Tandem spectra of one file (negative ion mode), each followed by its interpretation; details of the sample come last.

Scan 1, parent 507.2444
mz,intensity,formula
59.0138,999,C2H3O2-
71.0138,605,C3H3O2-
89.0244,786,C3H5O3-
101.0244,430,C4H5O3-
113.0245,188,C5H5O3-
115.9208,208,
149.0456,381,C5H9O5-
151.0401,787,C8H7O3-
230.0946,163,C14H14O3-•
447.2230,940,
Annotation?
C23H39O12-; most likely C21H36O10 as [M+CH3COO]-. No structure assigned. Likely class: Prenol lipids. (p = 0.91). Energy setting: 27.5.

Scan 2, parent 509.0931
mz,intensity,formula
57.0345,124,C3H5O-
85.0295,999,C4H5O2-
111.0088,150,C5H3O3-
123.0453,155,C7H7O2-
129.0194,444,C5H5O4-
147.0300,108,C5H7O5-
167.0349,417,C8H7O4-
173.0092,136,C6H5O6-
233.0454,110,C12H9O5-
359.0618,110,C14H15O11- (C8H6O3 lost)
Which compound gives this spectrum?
C22H21O14-; most likely C22H22O14 as [M-H]-. No structure assigned. (p = 0.99). Energy setting: 27.5.
Structure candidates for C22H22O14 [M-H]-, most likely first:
  0.12 COc1cc(C(=O)OC(C(=O)O)C(O)C(O)C(OC(=O)c2ccc(O)c(OC)c2)C(=O)O)ccc1O (in silico)
  0.07 COc1cc(C(=O)OC(C(=O)O)C(O)C(OC(=O)c2ccc(O)c(OC)c2)C(O)C(=O)O)ccc1O (in silico)
  0.81 something else

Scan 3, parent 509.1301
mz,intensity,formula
109.0295,319,C6H5O2-
123.0089,299,
152.0116,275,C7H4O4-•
153.0195,468,C7H5O4-
167.0350,529,C8H7O4-
182.0221,727,C8H6O5-•
197.0456,999,C9H9O5-
297.0616,668,C13H13O8-
311.0771,455,C14H15O8- (C9H10O5 lost)
509.1304,870,C23H25O13- precursor
What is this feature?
Composition C23H25O13-; not identified further. (p = 1.00). Energy setting: 27.5.

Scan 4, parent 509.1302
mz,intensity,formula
137.0244,189,C7H5O3-
167.0350,490,C8H7O4-
179.0350,999,C9H7O4-
209.0455,427,C10H9O5-
221.0455,573,C11H9O5-
239.0561,366,C11H11O6-
251.0560,201,C12H11O6-
341.0873,251,
389.0878,268,C19H17O9- (C4H8O4 lost)
509.1299,183,C23H25O13- precursor
Best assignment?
C23H25O13-; most likely C23H26O13 as [M-H]-. No structure assigned. (p = 0.99). Energy setting: 27.5.

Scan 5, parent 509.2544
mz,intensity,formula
61.9883,250,
78.9590,98,
96.9697,137,
136.0167,672,C7H4O3-•
151.0401,999,C8H7O3-
177.0556,211,C10H9O3-
193.0507,95,C10H9O4-
356.1265,229,C20H20O6-•
357.1340,396,C20H21O6- (C10H16O lost)
509.2544,356,C30H37O7- precursor
What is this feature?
Composition C30H37O7-; not identified further. Likely class: Furanoid lignans. (p = 1.00). Energy setting: 27.5.

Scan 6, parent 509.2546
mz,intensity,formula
61.9883,119,
121.0296,114,C7H5O2-
136.0166,724,C7H4O3-•
151.0401,999,C8H7O3-
162.0321,88,
177.0557,205,C10H9O3-
193.0503,97,C10H9O4-
356.1271,178,C20H20O6-•
357.1341,746,C20H21O6- (C10H16O lost)
509.2546,267,C30H37O7- precursor
Which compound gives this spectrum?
Composition C30H37O7-; not identified further. (p = 1.00). Energy setting: 27.5.

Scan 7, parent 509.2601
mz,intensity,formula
59.0138,999,C2H3O2-
71.0138,86,C3H3O2-
73.0295,42,C3H5O2-
85.0294,63,C4H5O2-
101.0245,77,C4H5O3-
389.2180,114,C19H33O8- (C4H8O4 lost)
407.2286,145,C19H35O9- (C4H6O3 lost)
449.2391,207,C21H37O10- (C2H4O2 lost)
Annotation?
Ion formula probably C23H41O12-. (p = 0.81). Energy setting: 27.5.

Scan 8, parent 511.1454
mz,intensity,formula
93.0346,319,C6H5O-
134.0374,627,C8H6O2-•
137.0245,298,C7H5O3-
149.0609,178,C9H9O2-
155.0349,204,C7H7O4-
167.0350,144,C8H7O4-
178.0272,243,C9H6O4-•
193.0506,999,C10H9O4-
275.1291,110,C16H19O4-
349.0926,804,C17H17O8- (C6H10O5 lost)
Annotation?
C23H27O13-; most likely C23H28O13 as [M-H]-. No structure assigned. (p = 0.99). Energy setting: 27.5.

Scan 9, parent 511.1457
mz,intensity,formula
123.0452,104,C7H7O2-
125.0245,137,C6H5O3-
137.0608,97,C8H9O2-
167.0349,304,C8H7O4-
209.0454,999,C10H9O5-
221.0454,352,C11H9O5-
239.0557,120,C11H11O6-
329.0876,370,C14H17O9- (C9H10O4 lost)
341.0876,303,C15H17O9- (C8H10O4 lost)
511.1453,206,C23H27O13- precursor
What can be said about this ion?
C23H27O13-; most likely C23H28O13 as [M-H]-. No structure assigned. (p = 0.96). Energy setting: 27.5.

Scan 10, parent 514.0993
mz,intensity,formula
61.9883,170,
85.0295,143,C4H5O2-
109.0296,220,C6H5O2-
123.0455,141,C7H7O2-
177.0193,294,C9H5O4-
189.0194,533,
217.0143,436,
219.0298,190,C11H7O5-
341.0666,999,C18H13O7- (C6H7NO5 lost)
451.1035,990,
What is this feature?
Precursor ion composition C24H20NO12-; no structure assigned. Energy setting: 27.5.

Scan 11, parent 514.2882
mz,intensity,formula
74.0255,161,C2H4NO2-
129.1035,123,C6H13N2O-
143.1190,114,C7H15N2O-
168.1142,97,C8H14N3O-
210.1247,282,C10H16N3O2-
214.1560,170,C10H20N3O2-
228.1350,148,C10H18N3O3-
327.2404,86,C16H31N4O3- (C7H9NO5 lost)
470.2617,999,C21H36N5O7- (C2H4O lost)
514.2877,230,C23H40N5O8- precursor
What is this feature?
C23H40N5O8-; most likely C23H41N5O8 as [M-H]-. No structure assigned. (p = 0.97). Energy setting: 27.5.

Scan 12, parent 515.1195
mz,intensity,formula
57.0345,152,C3H5O-
59.0138,246,C2H3O2-
85.0295,999,C4H5O2-
96.9601,381,
111.0090,171,C5H3O3-
129.0195,410,C5H5O4-
134.0376,153,C8H6O2-•
147.0451,232,C9H7O2-
173.0092,137,C6H5O6-
193.0505,141,C10H9O4-
Identity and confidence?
C25H23O12-; most likely C25H24O12 as [M-H]-. No structure assigned. (p = 0.99). Energy setting: 27.5.

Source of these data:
Species named by the depositors: Zanthoxylum armatum
Mass spectrometer: Q Exactive
Project: Reference metabolome of Zanthoxylum armatum, several tissues, redundant spectra removed
